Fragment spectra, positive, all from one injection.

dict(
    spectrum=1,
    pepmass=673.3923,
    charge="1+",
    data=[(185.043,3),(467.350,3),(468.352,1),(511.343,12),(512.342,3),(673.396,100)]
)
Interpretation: C36H58NaO10+; most likely C36H58O10 as [M+Na]+. No structure assigned. Likely class: Prenol lipids. Confidence 0.98. Retention 171 s.
Candidates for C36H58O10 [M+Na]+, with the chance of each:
Pedunculoside, CC1CCC2(C(=O)OC3OC(CO)C(O)C(O)C3O)CCC3(C)C(=CCC4C5(C)CCC(O)C(C)(CO)C5CCC43C)C2C1(C)O 0.07
CC1C(CO)CCC2(C(=O)OC3OC(CO)C(O)C(O)C3O)CCC3(C)C(=CCC4C5(C)CC(O)C(O)C(C)(C)C5CCC43C)C12 0.04
Rosamultin, CC1CCC2(C(=O)OC3OC(CO)C(O)C(O)C3O)CCC3(C)C(=CCC4C5(C)CC(O)C(O)C(C)(C)C5CCC43C)C2C1(C)O 0.03
not listed 0.86

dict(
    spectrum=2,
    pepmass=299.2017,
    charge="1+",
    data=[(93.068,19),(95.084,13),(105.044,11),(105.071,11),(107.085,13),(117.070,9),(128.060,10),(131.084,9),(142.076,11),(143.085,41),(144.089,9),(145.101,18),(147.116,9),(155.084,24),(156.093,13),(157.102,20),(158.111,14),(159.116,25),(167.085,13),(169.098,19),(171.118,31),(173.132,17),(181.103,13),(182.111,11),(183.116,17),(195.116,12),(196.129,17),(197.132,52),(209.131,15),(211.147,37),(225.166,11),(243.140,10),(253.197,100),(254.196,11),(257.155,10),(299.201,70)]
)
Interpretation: Composition C20H27O2+; not identified further. Likely class: Prenol lipids. Confidence 0.99. Retention 225 s.
Candidates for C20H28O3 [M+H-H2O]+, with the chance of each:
CC(C)c1ccc2c(c1)C(O)CC1C(C)(C(=O)O)CCCC21C 0.09
CC(C)(O)c1ccc2c(c1)CCC1C(C)(C(=O)O)CCCC21C 0.08
Isogeopyxin B, C=CC1(C)C=C2C=CC3C(C)(C(=O)O)CCCC3(C)C2(O)CC1 0.04
not listed 0.79

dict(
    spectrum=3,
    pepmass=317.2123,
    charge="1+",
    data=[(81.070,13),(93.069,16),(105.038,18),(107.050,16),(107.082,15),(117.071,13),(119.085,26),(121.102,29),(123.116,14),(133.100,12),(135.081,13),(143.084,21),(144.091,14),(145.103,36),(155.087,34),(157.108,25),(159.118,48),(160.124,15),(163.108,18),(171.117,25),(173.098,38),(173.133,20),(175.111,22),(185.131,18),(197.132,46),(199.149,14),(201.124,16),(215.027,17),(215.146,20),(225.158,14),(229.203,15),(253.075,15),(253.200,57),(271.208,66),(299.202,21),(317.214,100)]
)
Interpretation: Composition C20H29O3+; not identified further. Confidence 0.98. Retention 225 s.

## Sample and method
MS platform: Maxis II HD Bruker q-TOF
Run type: standard
Study: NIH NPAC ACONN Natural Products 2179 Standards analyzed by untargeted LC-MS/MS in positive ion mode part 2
